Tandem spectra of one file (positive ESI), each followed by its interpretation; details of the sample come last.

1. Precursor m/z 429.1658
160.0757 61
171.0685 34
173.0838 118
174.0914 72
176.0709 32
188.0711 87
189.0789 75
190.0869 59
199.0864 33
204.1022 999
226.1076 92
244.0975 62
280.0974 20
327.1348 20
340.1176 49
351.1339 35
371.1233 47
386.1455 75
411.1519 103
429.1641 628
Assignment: C22H25N2O7+; most likely C22H24N2O7 as [M+H]+. No structure assigned. Eluted at 2.1 min.
Peaks: 160.0757: C10H10NO+; 173.0838: C11H11NO+•; 174.0914: C11H12NO+; 188.0711: C11H10NO2+; 190.0869: C11H12NO2+; 204.1022: C12H14NO2+; 226.1076: C11H16NO4+; 244.0975: C14H14NO3+; 340.1176: C19H18NO5+ (C3H7NO2 lost); 371.1233: C19H19N2O6+ (C3H6O lost); 429.1641: precursor

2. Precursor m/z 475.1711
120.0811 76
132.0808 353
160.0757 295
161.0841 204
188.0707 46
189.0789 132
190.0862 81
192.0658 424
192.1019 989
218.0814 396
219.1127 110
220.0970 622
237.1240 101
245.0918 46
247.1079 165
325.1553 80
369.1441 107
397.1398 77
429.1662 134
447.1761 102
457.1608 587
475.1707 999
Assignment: C23H27N2O9+; most likely C23H26N2O9 as [M+H]+. No structure assigned. Eluted at 2.1 min.
Peaks: 120.0811: C8H10N+; 132.0808: C9H10N+; 160.0757: C10H10NO+; 161.0841: C10H11NO+•; 188.0707: C11H10NO2+; 189.0789: C11H11NO2+•; 190.0862: C11H12NO2+; 192.0658: C10H10NO3+; 192.1019: C11H14NO2+; 218.0814: C12H12NO3+; 219.1127: C12H15N2O2+; 220.0970: C12H14NO3+; 237.1240: C12H17N2O3+; 245.0918: C13H13N2O3+; 247.1079: C13H15N2O3+; 325.1553: C19H21N2O3+; 397.1398: C21H21N2O6+ (C2H6O3 lost); 429.1662: C22H25N2O7+ (CH2O2 lost); 447.1761: C22H27N2O8+ (CO lost); 457.1608: C23H25N2O8+ (H2O lost); 475.1707: precursor

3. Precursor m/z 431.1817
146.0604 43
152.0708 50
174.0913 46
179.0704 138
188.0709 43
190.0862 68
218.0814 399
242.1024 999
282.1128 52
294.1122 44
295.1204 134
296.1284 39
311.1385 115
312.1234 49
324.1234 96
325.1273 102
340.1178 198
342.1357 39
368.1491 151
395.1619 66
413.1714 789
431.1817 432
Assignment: C22H27N2O7+; most likely C22H26N2O7 as [M+H]+. No structure assigned. Eluted at 2.2 min.
Peaks: 146.0604: C9H8NO+; 152.0708: C8H10NO2+; 174.0913: C11H12NO+; 179.0704: C10H11O3+; 188.0709: C11H10NO2+; 190.0862: C11H12NO2+; 218.0814: C12H12NO3+; 242.1024: C11H16NO5+; 282.1128: C17H16NO3+; 294.1122: C18H16NO3+; 295.1204: C15H19O6+; 312.1234: C18H18NO4+; 324.1234: C19H18NO4+; 325.1273: C16H21O7+; 340.1178: C19H18NO5+ (C3H9NO2 lost); 368.1491: C21H22NO5+ (CH5NO2 lost); 395.1619: C22H23N2O5+ (2 H2O lost); 413.1714: C22H25N2O6+ (H2O lost); 431.1817: precursor

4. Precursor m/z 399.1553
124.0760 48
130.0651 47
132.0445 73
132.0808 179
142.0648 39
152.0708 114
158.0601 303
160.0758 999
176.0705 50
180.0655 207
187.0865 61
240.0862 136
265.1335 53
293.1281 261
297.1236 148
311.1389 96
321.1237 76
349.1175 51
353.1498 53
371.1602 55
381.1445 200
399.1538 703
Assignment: Ion formula C21H23N2O6+; adduct and structure open. Eluted at 2.2 min.
Peaks: 124.0760: C7H10NO+; 130.0651: C9H8N+; 132.0445: C8H6NO+; 132.0808: C9H10N+; 152.0708: C8H10NO2+; 158.0601: C10H8NO+; 160.0758: C10H10NO+; 176.0705: C10H10NO2+; 180.0655: C9H10NO3+; 187.0865: C11H11N2O+; 240.0862: C11H14NO5+; 265.1335: C17H17N2O+; 293.1281: C18H17N2O2+; 297.1236: C17H17N2O3+; 311.1389: C18H19N2O3+ (C3H4O3 lost); 321.1237: C19H17N2O3+ (C2H6O3 lost); 349.1175: C20H17N2O4+ (CH6O2 lost); 353.1498: C20H21N2O4+ (CH2O2 lost); 371.1602: C20H23N2O5+ (CO lost); 381.1445: C21H21N2O5+ (H2O lost); 399.1538: precursor

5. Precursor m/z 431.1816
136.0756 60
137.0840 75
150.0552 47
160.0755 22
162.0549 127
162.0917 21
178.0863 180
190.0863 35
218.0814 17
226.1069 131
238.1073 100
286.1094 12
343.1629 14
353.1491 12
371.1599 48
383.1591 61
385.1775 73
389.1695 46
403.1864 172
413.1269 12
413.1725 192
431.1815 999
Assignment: C22H27N2O7+; most likely C22H26N2O7 as [M+H]+. No structure assigned. Eluted at 2.3 min.
Peaks: 136.0756: C8H10NO+; 137.0840: C8H11NO+•; 150.0552: C8H8NO2+; 160.0755: C10H10NO+; 162.0549: C9H8NO2+; 162.0917: C10H12NO+; 178.0863: C10H12NO2+; 190.0863: C11H12NO2+; 218.0814: C12H12NO3+; 226.1069: C11H16NO4+; 238.1073: C12H16NO4+; 286.1094: C16H16NO4+; 371.1599: C20H23N2O5+ (C2H4O2 lost); 385.1775: C21H25N2O5+ (CH2O2 lost); 403.1864: C21H27N2O6+ (CO lost); 413.1725: C22H25N2O6+ (H2O lost); 431.1815: precursor

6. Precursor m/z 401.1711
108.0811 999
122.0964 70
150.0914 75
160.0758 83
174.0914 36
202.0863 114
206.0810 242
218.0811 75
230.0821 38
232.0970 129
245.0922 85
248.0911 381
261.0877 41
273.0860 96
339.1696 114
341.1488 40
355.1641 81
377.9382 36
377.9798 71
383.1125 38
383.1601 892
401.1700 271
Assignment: Ion formula C21H25N2O6+; adduct and structure open. Eluted at 2.3 min.
Peaks: 108.0811: C7H10N+; 122.0964: C8H12N+; 150.0914: C9H12NO+; 160.0758: C10H10NO+; 202.0863: C12H12NO2+; 206.0810: C11H12NO3+; 218.0811: C12H12NO3+; 232.0970: C13H14NO3+; 245.0922: C13H13N2O3+; 248.0911: C13H14NO4+; 261.0877: C13H13N2O4+; 341.1488: C19H21N2O4+ (C2H4O2 lost); 383.1601: C21H23N2O5+ (H2O lost); 401.1700: precursor

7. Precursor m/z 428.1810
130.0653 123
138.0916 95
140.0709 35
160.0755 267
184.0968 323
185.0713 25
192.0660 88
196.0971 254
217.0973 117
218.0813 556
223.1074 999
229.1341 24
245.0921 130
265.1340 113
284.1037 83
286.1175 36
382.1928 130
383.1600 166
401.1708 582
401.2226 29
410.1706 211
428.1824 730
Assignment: Ion formula C22H26N3O6+; adduct and structure open. Eluted at 2.3 min.
Peaks: 130.0653: C9H8N+; 138.0916: C8H12NO+; 160.0755: C10H10NO+; 184.0968: C9H14NO3+; 192.0660: C10H10NO3+; 196.0971: C10H14NO3+; 217.0973: C12H13N2O2+; 218.0813: C12H12NO3+; 223.1074: C11H15N2O3+; 245.0921: C13H13N2O3+; 265.1340: C17H17N2O+; 284.1037: C15H14N3O3+; 383.1600: C21H23N2O5+ (CH3NO lost); 401.1708: C21H25N2O6+ (HCN lost); 410.1706: C22H24N3O5+ (H2O lost); 428.1824: precursor

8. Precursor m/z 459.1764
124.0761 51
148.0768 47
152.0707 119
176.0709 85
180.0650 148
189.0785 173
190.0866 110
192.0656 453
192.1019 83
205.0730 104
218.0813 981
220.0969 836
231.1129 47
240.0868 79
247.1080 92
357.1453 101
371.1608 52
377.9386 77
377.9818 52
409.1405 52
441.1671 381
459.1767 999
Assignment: C23H27N2O8+; most likely C23H26N2O8 as [M+H]+. No structure assigned. Eluted at 2.3 min.
Peaks: 124.0761: C7H10NO+; 148.0768: C9H10NO+; 152.0707: C8H10NO2+; 176.0709: C10H10NO2+; 189.0785: C11H11NO2+•; 190.0866: C11H12NO2+; 192.0656: C10H10NO3+; 192.1019: C11H14NO2+; 205.0730: C8H13O6+; 218.0813: C12H12NO3+; 220.0969: C12H14NO3+; 231.1129: C13H15N2O2+; 240.0868: C11H14NO5+; 247.1080: C13H15N2O3+; 357.1453: C19H21N2O5+; 371.1608: C20H23N2O5+ (C3H4O3 lost); 409.1405: C22H21N2O6+ (CH6O2 lost); 441.1671: C23H25N2O7+ (H2O lost); 459.1767: precursor

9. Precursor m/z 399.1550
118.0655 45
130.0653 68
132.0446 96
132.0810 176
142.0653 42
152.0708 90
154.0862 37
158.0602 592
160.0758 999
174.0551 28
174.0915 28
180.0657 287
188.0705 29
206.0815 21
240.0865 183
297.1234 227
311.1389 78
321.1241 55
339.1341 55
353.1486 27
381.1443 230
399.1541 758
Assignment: Ion formula C21H23N2O6+; adduct and structure open. Eluted at 2.4 min.
Peaks: 118.0655: C8H8N+; 130.0653: C9H8N+; 132.0446: C8H6NO+; 132.0810: C9H10N+; 142.0653: C10H8N+; 152.0708: C8H10NO2+; 158.0602: C10H8NO+; 160.0758: C10H10NO+; 180.0657: C9H10NO3+; 240.0865: C11H14NO5+; 297.1234: C17H17N2O3+; 311.1389: C18H19N2O3+ (C3H4O3 lost); 321.1241: C19H17N2O3+ (C2H6O3 lost); 339.1341: C19H19N2O4+ (C2H4O2 lost); 381.1443: C21H21N2O5+ (H2O lost); 399.1541: precursor

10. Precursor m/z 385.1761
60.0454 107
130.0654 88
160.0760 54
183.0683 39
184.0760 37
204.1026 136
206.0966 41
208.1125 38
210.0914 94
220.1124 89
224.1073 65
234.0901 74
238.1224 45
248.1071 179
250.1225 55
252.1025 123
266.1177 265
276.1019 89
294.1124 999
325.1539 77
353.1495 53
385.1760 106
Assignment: C21H25N2O5+; most likely C21H24N2O5 as [M+H]+. No structure assigned. Eluted at 2.4 min.
Peaks: 60.0454: C2H6NO+; 130.0654: C9H8N+; 160.0760: C10H10NO+; 204.1026: C12H14NO2+; 206.0966: C15H12N+; 210.0914: C14H12NO+; 220.1124: C16H14N+; 224.1073: C15H14NO+; 238.1224: C16H16NO+; 248.1071: C17H14NO+; 250.1225: C17H16NO+; 252.1025: C16H14NO2+; 266.1177: C17H16NO2+; 276.1019: C18H14NO2+; 294.1124: C18H16NO3+ (C3H9NO2 lost); 325.1539: C19H21N2O3+ (C2H4O2 lost); 353.1495: C20H21N2O4+ (CH4O lost); 385.1760: precursor

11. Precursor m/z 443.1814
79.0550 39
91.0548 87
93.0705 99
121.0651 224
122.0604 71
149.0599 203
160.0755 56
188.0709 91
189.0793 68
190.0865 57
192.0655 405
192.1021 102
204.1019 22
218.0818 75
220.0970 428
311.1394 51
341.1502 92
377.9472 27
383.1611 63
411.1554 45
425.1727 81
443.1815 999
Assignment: C23H27N2O7+; most likely C23H26N2O7 as [M+H]+. No structure assigned. Eluted at 2.4 min.
Peaks: 79.0550: C6H7+; 91.0548: C7H7+; 93.0705: C7H9+; 121.0651: C8H9O+; 122.0604: C7H8NO+; 149.0599: C9H9O2+; 160.0755: C10H10NO+; 188.0709: C11H10NO2+; 189.0793: C11H11NO2+•; 190.0865: C11H12NO2+; 192.0655: C10H10NO3+; 192.1021: C11H14NO2+; 204.1019: C12H14NO2+; 218.0818: C12H12NO3+; 220.0970: C12H14NO3+; 311.1394: C18H19N2O3+; 341.1502: C19H21N2O4+; 383.1611: C21H23N2O5+ (C2H4O2 lost); 411.1554: C22H23N2O6+ (CH4O lost); 425.1727: C23H25N2O6+ (H2O lost); 443.1815: precursor

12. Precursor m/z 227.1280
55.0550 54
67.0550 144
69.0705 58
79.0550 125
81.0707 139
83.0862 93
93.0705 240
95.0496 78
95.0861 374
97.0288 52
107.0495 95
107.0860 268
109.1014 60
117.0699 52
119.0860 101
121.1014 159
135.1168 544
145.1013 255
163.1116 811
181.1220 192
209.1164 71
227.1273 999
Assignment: C12H19O4+; most likely C12H18O4 as [M+H]+. No structure assigned. Eluted at 2.4 min.
Peaks: 55.0550: C4H7+; 67.0550: C5H7+; 69.0705: C5H9+; 79.0550: C6H7+; 81.0707: C6H9+; 83.0862: C6H11+; 93.0705: C7H9+; 95.0496: C6H7O+; 95.0861: C7H11+; 97.0288: C5H5O2+; 107.0495: C7H7O+; 107.0860: C8H11+; 109.1014: C8H13+; 117.0699: C9H9+; 119.0860: C9H11+; 135.1168: C10H15+ (C2H4O4 lost); 145.1013: C11H13+ (CH6O4 lost); 163.1116: C11H15O+ (CH2O2 + H2O lost); 181.1220: C11H17O2+ (CH2O2 lost); 227.1273: precursor

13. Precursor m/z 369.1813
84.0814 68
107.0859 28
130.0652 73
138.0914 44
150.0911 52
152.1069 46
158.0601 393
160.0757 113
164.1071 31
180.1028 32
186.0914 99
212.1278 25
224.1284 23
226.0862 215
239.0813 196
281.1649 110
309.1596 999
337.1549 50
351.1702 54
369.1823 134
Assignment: C21H25N2O4+; most likely C21H24N2O4 as [M+H]+. No structure assigned. Eluted at 2.4 min.
Chance of each structure for C21H24N2O4 [M+H]+: 0.41 CCC1CC2CC3(C(=O)OC)C4=Nc5ccccc5C4(O)CCN(C2=O)C13; 0.59 none of these
Peaks: 84.0814: C5H10N+; 130.0652: C9H8N+; 138.0914: C8H12NO+; 150.0911: C9H12NO+; 152.1069: C9H14NO+; 158.0601: C10H8NO+; 160.0757: C10H10NO+; 186.0914: C12H12NO+; 226.0862: C14H12NO2+; 239.0813: C14H11N2O2+; 281.1649: C18H21N2O+ (C3H4O3 lost); 309.1596: C19H21N2O2+ (C2H4O2 lost); 337.1549: C20H21N2O3+ (CH4O lost); 351.1702: C21H23N2O3+ (H2O lost); 369.1823: precursor

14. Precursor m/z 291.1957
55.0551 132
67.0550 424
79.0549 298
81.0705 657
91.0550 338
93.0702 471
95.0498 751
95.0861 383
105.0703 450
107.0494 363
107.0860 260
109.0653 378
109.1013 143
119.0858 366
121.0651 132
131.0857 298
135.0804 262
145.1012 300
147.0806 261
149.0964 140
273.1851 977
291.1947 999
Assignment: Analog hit: FA 18:3;O2 | [M+H-H2O]+ | delta -2.0157 | -H2. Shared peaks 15, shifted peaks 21. That gives C18H27O3+. The scaffold is a hypothesis. Eluted at 2.6 min.
Peaks: 55.0551: C4H7+; 67.0550: C5H7+; 79.0549: C6H7+; 81.0705: C6H9+; 91.0550: C7H7+; 93.0702: C7H9+; 95.0498: C6H7O+; 95.0861: C7H11+; 105.0703: C8H9+; 107.0494: C7H7O+; 107.0860: C8H11+; 109.0653: C7H9O+; 109.1013: C8H13+; 119.0858: C9H11+; 121.0651: C8H9O+; 131.0857: C10H11+; 135.0804: C9H11O+; 145.1012: C11H13+; 147.0806: C10H11O+; 149.0964: C10H13O+; 273.1851: C18H25O2+ (H2O lost); 291.1947: precursor

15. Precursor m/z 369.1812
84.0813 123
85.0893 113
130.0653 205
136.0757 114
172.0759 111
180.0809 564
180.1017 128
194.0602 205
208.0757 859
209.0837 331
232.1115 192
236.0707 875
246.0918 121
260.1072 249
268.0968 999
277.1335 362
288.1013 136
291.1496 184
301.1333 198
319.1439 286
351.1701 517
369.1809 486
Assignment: C21H25N2O4+; most likely C21H24N2O4 as [M+H]+. No structure assigned. Eluted at 2.7 min.
Chance of each structure for C21H24N2O4 [M+H]+: 0.13 CC=C1CN(C)C2C(O)c3c([nH]c4ccccc34)C(=O)CC1C2C(=O)OC (in silico); 0.87 none of these
Peaks: 84.0813: C5H10N+; 130.0653: C9H8N+; 136.0757: C8H10NO+; 172.0759: C11H10NO+; 180.0809: C13H10N+; 180.1017: C10H14NO2+; 194.0602: C13H8NO+; 208.0757: C14H10NO+; 209.0837: C14H11NO+•; 232.1115: C17H14N+; 236.0707: C15H10NO2+; 260.1072: C18H14NO+; 268.0968: C16H14NO3+; 277.1335: C18H17N2O+ (C3H8O3 lost); 288.1013: C19H14NO2+ (C2H11NO2 lost); 291.1496: C19H19N2O+ (C2H6O3 lost); 301.1333: C20H17N2O+ (CH8O3 lost); 319.1439: C20H19N2O2+ (CH6O2 lost); 351.1701: C21H23N2O3+ (H2O lost); 369.1809: precursor

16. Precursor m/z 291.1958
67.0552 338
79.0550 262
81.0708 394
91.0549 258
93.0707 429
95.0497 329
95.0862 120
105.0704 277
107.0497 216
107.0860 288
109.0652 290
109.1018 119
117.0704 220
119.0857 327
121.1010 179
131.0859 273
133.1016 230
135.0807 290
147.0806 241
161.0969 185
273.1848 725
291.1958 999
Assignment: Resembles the [M+H-H2O]+ spectrum of FA 18:3;O2 (m/z 293.2111); the precursor differs by -H2. 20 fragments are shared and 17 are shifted. That gives C18H27O3+. Treat the relationship as a lead only. Eluted at 2.7 min.
Peaks: 67.0552: C5H7+; 79.0550: C6H7+; 81.0708: C6H9+; 91.0549: C7H7+; 93.0707: C7H9+; 95.0497: C6H7O+; 95.0862: C7H11+; 105.0704: C8H9+; 107.0497: C7H7O+; 107.0860: C8H11+; 109.0652: C7H9O+; 109.1018: C8H13+; 117.0704: C9H9+; 119.0857: C9H11+; 131.0859: C10H11+; 133.1016: C10H13+; 135.0807: C9H11O+; 147.0806: C10H11O+; 161.0969: C11H13O+; 273.1848: C18H25O2+ (H2O lost); 291.1958: precursor

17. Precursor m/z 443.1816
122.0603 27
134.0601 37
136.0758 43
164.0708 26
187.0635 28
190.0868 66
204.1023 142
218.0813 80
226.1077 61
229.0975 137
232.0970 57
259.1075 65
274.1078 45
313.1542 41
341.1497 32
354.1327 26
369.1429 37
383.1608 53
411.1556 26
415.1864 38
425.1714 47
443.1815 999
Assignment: C23H27N2O7+; most likely C23H26N2O7 as [M+H]+. No structure assigned. Eluted at 2.7 min.
Peaks: 122.0603: C7H8NO+; 134.0601: C8H8NO+; 136.0758: C8H10NO+; 164.0708: C9H10NO2+; 187.0635: C11H9NO2+•; 190.0868: C11H12NO2+; 204.1023: C12H14NO2+; 218.0813: C12H12NO3+; 226.1077: C11H16NO4+; 229.0975: C13H13N2O2+; 232.0970: C13H14NO3+; 259.1075: C14H15N2O3+; 274.1078: C15H16NO4+; 341.1497: C19H21N2O4+; 354.1327: C20H20NO5+ (C3H7NO2 lost); 383.1608: C21H23N2O5+ (C2H4O2 lost); 411.1556: C22H23N2O6+ (CH4O lost); 415.1864: C22H27N2O6+ (CO lost); 425.1714: C23H25N2O6+ (H2O lost); 443.1815: precursor

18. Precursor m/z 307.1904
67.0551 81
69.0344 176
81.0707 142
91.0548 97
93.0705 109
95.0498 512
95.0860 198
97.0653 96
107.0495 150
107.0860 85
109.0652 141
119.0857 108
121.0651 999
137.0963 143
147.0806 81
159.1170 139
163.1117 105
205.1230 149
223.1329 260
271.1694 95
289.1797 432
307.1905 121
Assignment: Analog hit: FA 18:3;O2 | [M+H-H2O]+ | delta +13.9793 | +O -H2. 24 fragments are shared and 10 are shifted. That gives C18H27O4+. The formula is firmer than the structure. Eluted at 2.8 min.
Peaks: 67.0551: C5H7+; 69.0344: C4H5O+; 81.0707: C6H9+; 91.0548: C7H7+; 93.0705: C7H9+; 95.0498: C6H7O+; 95.0860: C7H11+; 97.0653: C6H9O+; 107.0495: C7H7O+; 107.0860: C8H11+; 109.0652: C7H9O+; 119.0857: C9H11+; 121.0651: C8H9O+; 137.0963: C9H13O+; 147.0806: C10H11O+; 159.1170: C12H15+; 163.1117: C11H15O+; 205.1230: C13H17O2+; 223.1329: C13H19O3+ (C5H8O lost); 289.1797: C18H25O3+ (H2O lost); 307.1905: precursor

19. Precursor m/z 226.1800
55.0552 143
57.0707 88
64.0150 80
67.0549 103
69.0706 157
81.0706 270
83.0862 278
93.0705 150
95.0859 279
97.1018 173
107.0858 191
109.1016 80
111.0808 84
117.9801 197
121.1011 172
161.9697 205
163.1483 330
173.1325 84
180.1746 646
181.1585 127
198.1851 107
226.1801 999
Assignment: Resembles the [M+H-H2O]+ spectrum of FA 13:1;O2 (m/z 227.1642); the precursor differs by +HN -O. (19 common, 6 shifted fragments) That gives C13H24NO2+. The link is tentative. Eluted at 2.8 min.
Peaks: 55.0552: C4H7+; 57.0707: C4H9+; 67.0549: C5H7+; 69.0706: C5H9+; 81.0706: C6H9+; 83.0862: C6H11+; 93.0705: C7H9+; 95.0859: C7H11+; 97.1018: C7H13+; 107.0858: C8H11+; 109.1016: C8H13+; 111.0808: C7H11O+; 163.1483: C12H19+ (CH5NO2 lost); 180.1746: C12H22N+ (CH2O2 lost); 181.1585: C12H21O+ (CH3NO lost); 226.1801: precursor

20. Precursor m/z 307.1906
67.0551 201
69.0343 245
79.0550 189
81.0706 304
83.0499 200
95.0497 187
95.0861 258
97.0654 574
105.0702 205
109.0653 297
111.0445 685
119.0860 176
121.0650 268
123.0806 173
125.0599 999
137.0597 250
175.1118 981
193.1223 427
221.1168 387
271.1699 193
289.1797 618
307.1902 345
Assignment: Ion formula C18H27O4+; adduct and structure open. Eluted at 2.8 min.
Peaks: 67.0551: C5H7+; 69.0343: C4H5O+; 79.0550: C6H7+; 81.0706: C6H9+; 83.0499: C5H7O+; 95.0497: C6H7O+; 95.0861: C7H11+; 97.0654: C6H9O+; 105.0702: C8H9+; 109.0653: C7H9O+; 111.0445: C6H7O2+; 119.0860: C9H11+; 121.0650: C8H9O+; 123.0806: C8H11O+; 125.0599: C7H9O2+; 137.0597: C8H9O2+; 175.1118: C12H15O+; 193.1223: C12H17O2+; 221.1168: C13H17O3+ (C5H10O lost); 271.1699: C18H23O2+ (2 H2O lost); 289.1797: C18H25O3+ (H2O lost); 307.1902: precursor

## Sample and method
Organism or sample type: Tabernaemontana coffeoides
Mass spectrometer: Q Exactive
Study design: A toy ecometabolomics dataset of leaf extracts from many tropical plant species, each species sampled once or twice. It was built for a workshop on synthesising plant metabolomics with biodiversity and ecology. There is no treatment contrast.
Material: leaves
Extract: ethyl acetate (100%)
Method: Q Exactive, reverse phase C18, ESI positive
Study: sdiv ecometabolomics toydataset
